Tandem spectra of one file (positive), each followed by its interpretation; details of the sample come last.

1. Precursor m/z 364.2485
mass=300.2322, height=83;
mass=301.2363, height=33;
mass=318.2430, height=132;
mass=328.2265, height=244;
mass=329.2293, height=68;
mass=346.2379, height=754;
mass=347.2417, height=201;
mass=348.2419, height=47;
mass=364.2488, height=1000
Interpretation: C21H34NO4+; most likely C21H33NO4 as [M+H]+. No structure assigned. Retention 5.0 min.
Assigned peaks: 300.2322 = C20H30NO+ (loss of CH2O2 + H2O) | 318.2430 = C20H32NO2+ (loss of CH2O2) | 328.2265 = C21H30NO2+ (loss of 2 H2O) | 346.2379 = C21H32NO3+ (loss of H2O) | 364.2488 = C21H34NO4+ precursor
Structure candidates for C21H33NO4 [M+H]+, most likely first: Cardiopetalidine, CCN1CC2(C)CCC(O)C34C5CC6CCC(O)(C5C6O)C(O)(CC23)C14 (6%) | O=C(O)C1CCCC2CC3C(C=CC(O)C4CCCCC4)C(O)CC3N21 (5%) | O=C(O)C1(C2CCCCC2)CCCC2CC3C(C=CCO)C(O)CC3N21 (4%) | not listed (85%)

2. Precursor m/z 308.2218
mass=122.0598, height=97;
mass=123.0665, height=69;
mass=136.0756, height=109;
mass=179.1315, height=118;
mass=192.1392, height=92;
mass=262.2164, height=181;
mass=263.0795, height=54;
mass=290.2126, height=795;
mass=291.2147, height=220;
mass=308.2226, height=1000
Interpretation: C18H30NO3+; most likely C18H29NO3 as [M+H]+. No structure assigned. Class: Pyridines and derivatives. Retention 5.1 min.
Assigned peaks: 122.0598 = C7H8NO+ | 136.0756 = C8H10NO+ | 192.1392 = C12H18NO+ | 262.2164 = C17H28NO+ (loss of CH2O2) | 290.2126 = C18H28NO2+ (loss of H2O) | 308.2226 = C18H30NO3+ precursor

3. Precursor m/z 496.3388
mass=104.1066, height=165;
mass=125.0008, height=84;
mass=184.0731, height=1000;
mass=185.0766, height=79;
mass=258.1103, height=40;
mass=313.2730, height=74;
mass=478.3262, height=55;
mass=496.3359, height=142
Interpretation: lysophosphatidylcholine; LPC 16:0; C24H50NO7P; [M+H]+. Retention 7.9 min.
Assigned peaks: 104.1066 = C5H14NO+ | 125.0008 = C2H6O4P+ | 184.0731 = C5H15NO4P+ | 313.2730 = C19H37O3+ | 478.3262 = C24H49NO6P+ (loss of H2O) | 496.3359 = C24H51NO7P+ precursor

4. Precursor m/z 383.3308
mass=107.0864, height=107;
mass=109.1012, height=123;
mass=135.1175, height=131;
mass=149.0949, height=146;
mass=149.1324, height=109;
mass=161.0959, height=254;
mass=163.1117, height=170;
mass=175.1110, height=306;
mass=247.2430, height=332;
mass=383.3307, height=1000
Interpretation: Level 2: C27H42O | [M+H]+ | CC(C)CCCC(C)C1CCC2C3=CC=C4CC(=O)CCC4(C)C3CCC21C. Retention 12.4 min.
Assigned peaks: 107.0864 = C8H11+ | 109.1012 = C8H13+ | 135.1175 = C10H15+ | 149.0949 = C10H13O+ | 149.1324 = C11H17+ | 161.0959 = C11H13O+ | 163.1117 = C11H15O+ | 175.1110 = C12H15O+ | 247.2430 = C18H31+ | 383.3307 = C27H43O+ precursor

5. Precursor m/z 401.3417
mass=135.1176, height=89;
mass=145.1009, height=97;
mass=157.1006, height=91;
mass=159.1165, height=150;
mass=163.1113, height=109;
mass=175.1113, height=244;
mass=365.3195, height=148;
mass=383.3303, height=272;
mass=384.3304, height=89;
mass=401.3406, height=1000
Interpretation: C27H45O2+; most likely C27H44O2 as [M+H]+. No structure assigned. Class: Steroids and steroid derivatives. Retention 10.9 min.
Assigned peaks: 135.1176 = C10H15+ | 145.1009 = C11H13+ | 157.1006 = C12H13+ | 159.1165 = C12H15+ | 163.1113 = C11H15O+ | 175.1113 = C12H15O+ | 365.3195 = C27H41+ (loss of 2 H2O) | 383.3303 = C27H43O+ (loss of H2O) | 401.3406 = C27H45O2+ precursor
Structure candidates for C27H44O2 [M+H]+, most likely first: 7-Oxocholesterol, CC(C)CCCC(C)C1CCC2C3C(=O)C=C4CC(O)CCC4(C)C3CCC12C (49%) | CC(C)CCCC(C)C1CCC2C3CC=C4CC(O)CC(=O)C4(C)C3CCC12C (7%) | CC(C)CCCC(C)C1CCC2C3C(=O)C=C4CCCC(O)C4(C)C3CCC12C (5%) | CC(C)CCCC(C)C1CCC2C3CC=C4CC(O)CCC4(C)C3C(=O)CC12C (4%) | CC(C)CCCC(C)C1CCC2C3=C(CCC21C)C1(C)CCC(O)CC1C(=O)C3 (in silico) (3%) | not listed (32%)

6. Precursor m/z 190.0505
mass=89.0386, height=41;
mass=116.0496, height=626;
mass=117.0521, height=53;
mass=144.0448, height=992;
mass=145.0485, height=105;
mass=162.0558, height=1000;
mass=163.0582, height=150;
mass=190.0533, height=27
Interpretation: C10H7NO3, seen as [M+H]+. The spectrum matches Kynurenic acid, O=C(O)c1cc(O)c2ccccc2n1 (MSI level 2). Belongs to Quinolines and derivatives. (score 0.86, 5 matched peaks). Retention 3.3 min.
Assigned peaks: 89.0386 = C7H5+ | 116.0496 = C8H6N+ (loss of C2H2O3) | 144.0448 = C9H6NO+ (loss of CH2O2) | 162.0558 = C9H8NO2+ (loss of CO)

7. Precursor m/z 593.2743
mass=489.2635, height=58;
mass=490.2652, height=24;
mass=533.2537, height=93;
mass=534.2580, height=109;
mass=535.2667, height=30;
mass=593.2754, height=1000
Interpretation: Composition C32H42NaO9+; not identified further. Retention 10.0 min.

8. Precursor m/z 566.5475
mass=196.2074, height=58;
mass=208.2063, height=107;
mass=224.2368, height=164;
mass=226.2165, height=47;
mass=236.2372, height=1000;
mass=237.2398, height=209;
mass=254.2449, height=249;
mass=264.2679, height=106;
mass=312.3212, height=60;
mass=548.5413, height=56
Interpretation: C36H72NO3+; most likely C36H71NO3 as [M+H]+. No structure assigned. Class: Sphingolipids. Retention 11.6 min.
Assigned peaks: 196.2074 = C13H26N+ | 208.2063 = C14H26N+ | 224.2368 = C15H30N+ | 226.2165 = C14H28NO+ | 236.2372 = C16H30N+ | 254.2449 = C16H32NO+ | 264.2679 = C18H34N+ | 548.5413 = C36H70NO2+ (loss of H2O)

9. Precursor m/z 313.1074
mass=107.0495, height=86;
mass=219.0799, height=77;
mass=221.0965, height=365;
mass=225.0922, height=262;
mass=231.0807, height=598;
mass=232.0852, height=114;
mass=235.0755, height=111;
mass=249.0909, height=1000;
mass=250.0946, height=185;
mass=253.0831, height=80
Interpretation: C18H17O5+; most likely C18H16O5 as [M+H]+. No structure assigned. Retention 4.5 min.
Assigned peaks: 107.0495 = C7H7O+ | 219.0799 = C16H11O+ (loss of C2H6O4) | 221.0965 = C16H13O+ (loss of C2H4O4) | 225.0922 = C15H13O2+ (loss of C3H4O3) | 231.0807 = C17H11O+ (loss of CH6O4) | 235.0755 = C16H11O2+ (loss of C2H6O3) | 249.0909 = C17H13O2+ (loss of CH2O2 + H2O) | 253.0831 = C16H13O3+ (loss of C2H4O2)

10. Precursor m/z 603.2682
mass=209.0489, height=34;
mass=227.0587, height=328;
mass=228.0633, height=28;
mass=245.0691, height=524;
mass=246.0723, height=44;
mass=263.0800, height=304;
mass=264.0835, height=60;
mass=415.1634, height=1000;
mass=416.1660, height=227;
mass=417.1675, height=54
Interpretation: No annotation. Retention 4.4 min.

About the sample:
Study organism: Homo sapiens
MS platform: maXis
Project: Mattress Dust
Accession: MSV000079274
